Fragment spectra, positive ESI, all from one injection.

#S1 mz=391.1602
very strong (>50%) at m/z 125.0964 [C8H13O+].
strong (20-50%) at m/z 55.0188 [C3H3O+].
medium (5-20%) at m/z 55.0551 [C4H7+]; 67.0551 [C5H7+]; 69.0343 [C4H5O+]; 71.0500 [C4H7O+]; 79.0549 [C6H7+]; 81.0707 [C6H9+]; 83.0499 [C5H7O+]; 85.0292 [C4H5O2+]; 87.0083 [C3H3O3+]; 97.1019 [C7H13+]; 107.0860 [C8H11+]; 109.1016 [C8H13+]; 127.0390 [C6H7O3+]; 127.1120 [C8H15O+]; 149.0235 [C8H5O3+]; 391.1579 [precursor].
weak (<5%) at m/z 53.0394; 57.0343; 69.0707 [C5H9+]; 70.0659; 73.0291; 81.0342 [C5H5O+]; 83.0863; 95.0859; 97.0289 [C5H5O2+]; 105.0186; 107.0497; 109.0287 [C6H5O2+]; 124.0761; 145.1226; 167.0335.
Assignment: The ion is C17H27O10+. Collision energy 27.5.

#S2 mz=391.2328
very strong (>50%) at m/z 107.0860 [C8H11+]; 155.1066 [C9H15O2+]; 229.1802 [C13H25O3+].
strong (20-50%) at m/z 81.0706 [C6H9+]; 93.0706 [C7H9+]; 95.0862 [C7H11+]; 105.0702 [C8H9+]; 109.1017 [C8H13+]; 119.0856 [C9H11+]; 121.1013 [C9H13+]; 133.1013 [C10H13+]; 135.1171 [C10H15+]; 163.1484 [C12H19+]; 175.1484 [C13H19+]; 193.1587 [C13H21O+]; 211.1699 [C13H23O2+].
medium (5-20%) at m/z 55.0551 [C4H7+]; 67.0552 [C5H7+]; 69.0342 [C4H5O+]; 69.0707 [C5H9+]; 79.0549 [C6H7+]; 85.0291 [C4H5O2+]; 85.0653 [C5H9O+]; 91.0551 [C7H7+]; 99.0811 [C6H11O+]; 110.0969; 120.0814; 125.0964 [C8H13O+]; 130.0642; 137.0965 [C9H13O+]; 138.0915; 147.1172 [C11H15+]; 149.0235 [C8H5O3+]; 181.1592 [C12H21O+]; 199.1692 [C12H23O2+]; 292.0985.
Assignment: The ion is best explained as C19H35O8+. Collision energy 27.5.

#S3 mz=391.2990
very strong (>50%) at m/z 119.0858 [C9H11+]; 203.1432 [C14H19O+]; 391.2993 [precursor].
strong (20-50%) at m/z 81.0706 [C6H9+]; 93.0704 [C7H9+]; 95.0860 [C7H11+]; 105.0703 [C8H9+]; 107.0860 [C8H11+]; 109.1015 [C8H13+]; 131.0858 [C10H11+]; 133.1012 [C10H13+]; 145.1012 [C11H13+]; 159.1168 [C12H15+]; 173.1325 [C13H17+].
medium (5-20%) at m/z 67.0550 [C5H7+]; 69.0707 [C5H9+]; 79.0549 [C6H7+]; 91.0549 [C7H7+]; 121.1015 [C9H13+]; 135.0806 [C9H11O+]; 135.1169 [C10H15+]; 143.0858 [C11H11+]; 147.0803 [C10H11O+]; 147.1169 [C11H15+]; 149.0234; 157.1012 [C12H13+]; 161.0962 [C11H13O+]; 161.1325 [C12H17+]; 171.1169 [C13H15+]; 175.1483 [C13H19+]; 185.1329 [C14H17+]; 187.1483 [C14H19+]; 201.1280 [C14H17O+]; 201.1641 [C15H21+]; 217.1588 [C15H21O+]; 373.2883.
Assignment: The ion is best explained as C28H39O+. Collision energy 27.5.

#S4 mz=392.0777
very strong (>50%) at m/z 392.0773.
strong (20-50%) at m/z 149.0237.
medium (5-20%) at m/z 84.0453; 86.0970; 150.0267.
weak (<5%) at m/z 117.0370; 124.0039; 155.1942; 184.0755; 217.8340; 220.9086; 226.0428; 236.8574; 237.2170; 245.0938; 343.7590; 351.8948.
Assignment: Not annotated. Collision energy 27.5.

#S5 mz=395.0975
very strong (>50%) at m/z 147.0442 [C9H7O2+].
strong (20-50%) at m/z 119.0495 [C8H7O+].
medium (5-20%) at m/z 91.0549 [C7H7+]; 127.0392 [C6H7O3+]; 395.0952 [precursor].
weak (<5%) at m/z 81.0342 [C5H5O+]; 85.0291 [C4H5O2+]; 109.0287; 165.0546.
Assignment: Best ion formula, uncertain: C18H19O10+. Collision energy 27.5.

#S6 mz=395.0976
very strong (>50%) at m/z 147.0442 [C9H7O2+].
strong (20-50%) at m/z 119.0495 [C8H7O+].
medium (5-20%) at m/z 91.0548 [C7H7+]; 127.0392 [C6H7O3+]; 395.0979 [precursor].
weak (<5%) at m/z 81.0342 [C5H5O+]; 85.0291; 109.0290; 165.0550.
Assignment: Best ion formula, uncertain: C18H19O10+. Collision energy 27.5.

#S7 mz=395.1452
very strong (>50%) at m/z 144.0809 [C10H10N+]; 146.0602 [C9H8NO+]; 188.0708 [C11H10NO2+].
strong (20-50%) at m/z 118.0655 [C8H8N+]; 132.0809 [C9H10N+]; 133.0497 [C5H9O4+]; 147.0442 [C9H7O2+].
medium (5-20%) at m/z 73.0292 [C3H5O2+]; 87.0446 [C4H7O2+]; 91.0548 [C7H7+]; 119.0494 [C8H7O+]; 170.0601 [C11H8NO+]; 217.0977 [C12H13N2O2+]; 349.1398 [C17H21N2O6+]; 395.1431 [precursor].
weak (<5%) at m/z 55.0186; 69.0341; 70.0659; 81.0341; 83.0134; 85.0291; 97.0289; 109.0286; 115.0544; 117.0577; 117.0701; 127.0391 [C6H7O3+]; 130.0654; 142.0652; 143.0732; 158.0840; 161.0448; 171.0921 [C11H11N2+]; 200.0555; 246.0615; 252.9797.
Assignment: Ion C18H23N2O8+, likely [M+H]+ of C18H22N2O8; structure open. Collision energy 27.5.

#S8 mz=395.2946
very strong (>50%) at m/z 105.0703 [C8H9+]; 119.0859 [C9H11+]; 133.1013 [C10H13+]; 159.1170 [C12H15+]; 161.1326 [C12H17+]; 395.2942 [precursor].
strong (20-50%) at m/z 81.0706 [C6H9+]; 93.0705 [C7H9+]; 95.0862 [C7H11+]; 107.0860 [C8H11+]; 131.0856 [C10H11+]; 135.1170 [C10H15+]; 145.1014 [C11H13+]; 147.1170 [C11H15+]; 173.1327 [C13H17+]; 189.1638 [C14H21+]; 201.1637 [C15H21+]; 349.2890 [C26H37+].
medium (5-20%) at m/z 55.0551 [C4H7+]; 67.0550 [C5H7+]; 69.0707 [C5H9+]; 79.0550 [C6H7+]; 91.0548 [C7H7+]; 109.1016 [C8H13+]; 117.0704 [C9H9+]; 121.1015 [C9H13+]; 149.1328 [C11H17+]; 157.1012 [C12H13+]; 163.1485 [C12H19+]; 171.1171 [C13H15+]; 175.1483 [C13H19+]; 187.1480 [C14H19+]; 203.1795 [C15H23+]; 213.1639 [C16H21+]; 215.1796 [C16H23+]; 241.1950 [C18H25+].
Assignment: The ion is C27H39O2+. Collision energy 27.5.

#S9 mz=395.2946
very strong (>50%) at m/z 105.0704 [C8H9+]; 119.0859 [C9H11+]; 159.1170 [C12H15+]; 161.1326 [C12H17+]; 395.2945 [precursor].
strong (20-50%) at m/z 81.0706 [C6H9+]; 93.0705 [C7H9+]; 95.0861 [C7H11+]; 107.0860 [C8H11+]; 131.0858 [C10H11+]; 133.1014 [C10H13+]; 135.1170 [C10H15+]; 145.1013 [C11H13+]; 147.1170 [C11H15+]; 173.1328 [C13H17+]; 189.1641 [C14H21+]; 201.1639 [C15H21+]; 349.2894 [C26H37+].
medium (5-20%) at m/z 55.0551 [C4H7+]; 67.0551 [C5H7+]; 69.0707 [C5H9+]; 79.0549 [C6H7+]; 91.0548 [C7H7+]; 109.1017 [C8H13+]; 117.0704 [C9H9+]; 121.1014 [C9H13+]; 149.1327 [C11H17+]; 157.1011 [C12H13+]; 171.1173 [C13H15+]; 175.1485 [C13H19+]; 187.1481 [C14H19+]; 203.1795 [C15H23+]; 213.1638 [C16H21+]; 215.1795 [C16H23+]; 241.1955 [C18H25+]; 253.1948 [C19H25+].
Assignment: The ion is C27H39O2+. Collision energy 27.5.

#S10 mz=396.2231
very strong (>50%) at m/z 85.0291 [C4H5O2+]; 87.0083 [C3H3O3+]; 105.0187 [C3H5O4+]; 127.0392 [C6H7O3+]; 147.0441 [C9H7O2+]; 148.0475.
strong (20-50%) at m/z 69.0344 [C4H5O+]; 81.0342 [C5H5O+]; 97.0290 [C5H5O2+]; 109.0288 [C6H5O2+]; 145.0496 [C6H9O4+]; 231.0499.
medium (5-20%) at m/z 53.0394 [C4H5+]; 55.0187 [C3H3O+]; 57.0343 [C3H5O+]; 61.0292 [C2H5O2+]; 91.0548 [C7H7+]; 99.0446 [C5H7O2+]; 119.0494 [C8H7O+]; 120.0528; 159.0293 [C6H7O5+]; 249.0610.
weak (<5%) at m/z 68.9978; 71.0499 [C4H7O+]; 73.0293; 82.0376; 92.0581; 93.0706; 108.0451; 110.0319; 129.0183; 133.1007; 171.0287; 189.0400; 213.0392; 378.3365.
Assignment: Ion C17H34NO9+, likely [M+NH4]+ of C17H30O9; structure open. Likely class: Fatty Acyls. Collision energy 27.5.
Chance of each structure for C17H30O9 [M+NH4]+: CCCCCCCCOC1OC(COC(=O)CC(=O)O)C(O)C(O)C1O (in silico): 17% | not listed: 83%

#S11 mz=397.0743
very strong (>50%) at m/z 397.0744 [precursor].
strong (20-50%) at m/z 149.0212 [C6H6NaO3+]; 353.0847 [C14H18NaO9+].
medium (5-20%) at m/z 271.0416; 311.0736 [C12H16NaO8+].
weak (<5%) at m/z 59.0615; 69.0342; 70.0659; 85.0292 [C4H5O2+]; 127.0397 [C6H7O3+]; 147.0441; 185.0293 [C4H9O8+]; 185.0435 [C6H10NaO5+]; 193.1770; 213.1241; 227.0534 [C8H12NaO6+]; 354.0869.
Assignment: Ion C15H18NaO11+, likely [M+Na]+ of C15H18O11; structure open. Collision energy 27.5.
Chance of each structure for C15H18O11 [M+Na]+: Cc1occc(=O)c1OC1OC(COC(=O)CC(=O)O)C(O)C(O)C1O (in silico): 17% | Cc1cc(OC2OC(COC(=O)CC(=O)O)C(O)C(O)C2O)cc(=O)o1 (in silico): 3% | not listed: 80%

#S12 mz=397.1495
very strong (>50%) at m/z 93.0705 [C7H9+]; 121.1015 [C9H13+].
strong (20-50%) at m/z 69.0344 [C4H5O+]; 79.0550 [C6H7+]; 81.0342 [C5H5O+]; 97.0291 [C5H5O2+]; 105.0704 [C8H9+]; 107.0861 [C8H11+]; 116.0499; 149.0963 [C10H13O+].
medium (5-20%) at m/z 53.0395 [C4H5+]; 81.0706 [C6H9+]; 85.0292 [C4H5O2+]; 87.0085 [C3H3O3+]; 91.0549 [C7H7+]; 95.0860 [C7H11+]; 109.0287 [C6H5O2+]; 109.0655 [C7H9O+]; 119.0861 [C9H11+]; 121.0654 [C8H9O+]; 125.0235 [C6H5O3+]; 127.0393 [C6H7O3+]; 129.0186 [C5H5O4+]; 131.0861 [C10H11+]; 143.0341 [C6H7O4+]; 161.0445 [C6H9O5+]; 229.0343 [C9H9O7+]; 247.0453 [C9H11O8+]; 252.9797; 397.1498 [precursor].
weak (<5%) at m/z 55.0187 [C3H3O+]; 68.9979 [C3HO2+]; 95.0498 [C6H7O+]; 99.0445 [C5H7O2+]; 123.0808 [C8H11O+]; 123.1171 [C9H15+].
Assignment: The ion is C19H25O9+. Collision energy 27.5.

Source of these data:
Species named by the depositors: Perilla frutescens
Mass spectrometer: Q Exactive
Study: Reference metabolome of Perilla frutescens, several tissues, redundant spectra removed
